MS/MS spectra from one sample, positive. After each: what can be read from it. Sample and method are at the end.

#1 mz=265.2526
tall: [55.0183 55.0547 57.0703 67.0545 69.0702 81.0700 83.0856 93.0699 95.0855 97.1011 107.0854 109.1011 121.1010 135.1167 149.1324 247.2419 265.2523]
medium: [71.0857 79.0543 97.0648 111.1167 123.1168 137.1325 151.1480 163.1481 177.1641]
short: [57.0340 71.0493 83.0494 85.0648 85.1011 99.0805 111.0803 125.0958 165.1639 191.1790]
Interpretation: The ion is C18H33O+. Class: Fatty Acyls. Estimated probability 1.00. It comes off at 8.4 min.
Fragment ions: 55.0183 = C3H3O+; 55.0547 = C4H7+; 57.0340 = C3H5O+; 57.0703 = C4H9+; 67.0545 = C5H7+; 69.0702 = C5H9+; 71.0493 = C4H7O+; 71.0857 = C5H11+; 79.0543 = C6H7+; 81.0700 = C6H9+; 83.0494 = C5H7O+; 83.0856 = C6H11+; 85.0648 = C5H9O+; 85.1011 = C6H13+; 93.0699 = C7H9+; 95.0855 = C7H11+; 97.0648 = C6H9O+; 97.1011 = C7H13+; 99.0805 = C6H11O+; 107.0854 = C8H11+; 109.1011 = C8H13+; 111.0803 = C7H11O+; 111.1167 = C8H15+; 121.1010 = C9H13+; 123.1168 = C9H15+; 125.0958 = C8H13O+; 135.1167 = C10H15+; 137.1325 = C10H17+; 149.1324 = C11H17+; 151.1480 = C11H19+; 163.1481 = C12H19+; 165.1639 = C12H21+; 177.1641 = C13H21+ loss of C5H12O; 191.1790 = C14H23+ loss of C4H10O; 247.2419 = C18H31+ loss of H2O; 265.2523 = precursor

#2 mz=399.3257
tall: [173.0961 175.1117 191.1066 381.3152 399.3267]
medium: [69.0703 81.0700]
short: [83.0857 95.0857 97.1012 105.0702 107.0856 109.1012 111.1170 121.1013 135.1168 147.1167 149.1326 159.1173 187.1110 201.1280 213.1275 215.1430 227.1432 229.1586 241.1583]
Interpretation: Likely formula C27H42O2 ([M+H]+, ion C27H43O2+). Class: Steroids and steroid derivatives. Estimated probability 0.89. It comes off at 8.4 min.
Fragment ions: 69.0703 = C5H9+; 81.0700 = C6H9+; 83.0857 = C6H11+; 95.0857 = C7H11+; 97.1012 = C7H13+; 107.0856 = C8H11+; 109.1012 = C8H13+; 111.1170 = C8H15+; 147.1167 = C11H15+; 173.0961 = C12H13O+; 175.1117 = C12H15O+; 187.1110 = C13H15O+; 191.1066 = C12H15O2+; 201.1280 = C14H17O+; 213.1275 = C15H17O+; 215.1430 = C15H19O+; 227.1432 = C16H19O+; 229.1586 = C16H21O+; 241.1583 = C17H21O+; 381.3152 = C27H41O+ loss of H2O; 399.3267 = precursor
Candidates for C27H42O2 [M+H]+, with the chance of each: 0.44 CC(C)CCCC(C)C1CCC2C3=C(CCC21C)C1(C)CCC(O)CC1=CC3=O; 0.06 CC1=C(C=CC2=CCCC3(C)C2CCC3C(C)CCCC(C)C)CC(O)CC1=O; 0.50 none of these

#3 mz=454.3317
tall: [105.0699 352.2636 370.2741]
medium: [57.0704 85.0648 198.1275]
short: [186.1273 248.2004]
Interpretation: The ion is C29H44NO3+. Estimated probability 0.98. It comes off at 8.3 min.
Fragment ions: 57.0704 = C4H9+; 85.0648 = C5H9O+; 105.0699 = C8H9+; 186.1273 = C13H16N+; 198.1275 = C14H16N+; 352.2636 = C24H34NO+; 370.2741 = C24H36NO2+ loss of C5H8O

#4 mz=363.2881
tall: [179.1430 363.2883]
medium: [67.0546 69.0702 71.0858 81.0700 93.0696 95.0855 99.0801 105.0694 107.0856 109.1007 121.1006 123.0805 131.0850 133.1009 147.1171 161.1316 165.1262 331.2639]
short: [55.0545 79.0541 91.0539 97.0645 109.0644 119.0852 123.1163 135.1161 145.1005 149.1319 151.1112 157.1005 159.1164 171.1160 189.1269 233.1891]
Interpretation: The ion is C23H39O3+. Estimated probability 0.99. It comes off at 8.4 min.
Fragment ions: 55.0545 = C4H7+; 67.0546 = C5H7+; 69.0702 = C5H9+; 71.0858 = C5H11+; 79.0541 = C6H7+; 81.0700 = C6H9+; 91.0539 = C7H7+; 93.0696 = C7H9+; 95.0855 = C7H11+; 97.0645 = C6H9O+; 99.0801 = C6H11O+; 105.0694 = C8H9+; 107.0856 = C8H11+; 109.0644 = C7H9O+; 109.1007 = C8H13+; 119.0852 = C9H11+; 121.1006 = C9H13+; 123.0805 = C8H11O+; 123.1163 = C9H15+; 131.0850 = C10H11+; 133.1009 = C10H13+; 135.1161 = C10H15+; 145.1005 = C11H13+; 147.1171 = C11H15+; 149.1319 = C11H17+; 151.1112 = C10H15O+; 157.1005 = C12H13+; 159.1164 = C12H15+; 161.1316 = C12H17+; 171.1160 = C13H15+; 179.1430 = C12H19O+; 189.1269 = C13H17O+; 233.1891 = C16H25O+; 331.2639 = C22H35O2+ loss of CH4O; 363.2883 = precursor
Candidates for C23H38O3 [M+H]+, with the chance of each: 0.29 methyl 11-(3,4-dimethyl-5-pentylfuran-2-yl)undec-10-enoate, CCCCCc1oc(C=CCCCCCCCCC(=O)OC)c(C)c1C; 0.71 none of these

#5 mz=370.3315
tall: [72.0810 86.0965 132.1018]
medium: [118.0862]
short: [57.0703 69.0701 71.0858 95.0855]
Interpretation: Likely formula C22H43NO3 ([M+H]+, ion C22H44NO3+). Class: Carboxylic acids and derivatives. Estimated probability 0.99. It comes off at 8.2 min.
Fragment ions: 57.0703 = C4H9+; 72.0810 = C4H10N+; 86.0965 = C5H12N+; 118.0862 = C5H12NO2+; 132.1018 = C6H14NO2+
Candidates for C22H43NO3 [M+H]+, with the chance of each: 0.30 Leu-C16:0, CCCCCCCCCCCCCCCC(=O)NC(CC(C)C)C(=O)O; 0.09 N-Palmitoyl isoleucine, CCCCCCCCCCCCCCCC(=O)NC(C(=O)O)C(C)CC; 0.61 none of these

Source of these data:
Source given for the study: environmental samples
MS platform: Q Exactive
Method: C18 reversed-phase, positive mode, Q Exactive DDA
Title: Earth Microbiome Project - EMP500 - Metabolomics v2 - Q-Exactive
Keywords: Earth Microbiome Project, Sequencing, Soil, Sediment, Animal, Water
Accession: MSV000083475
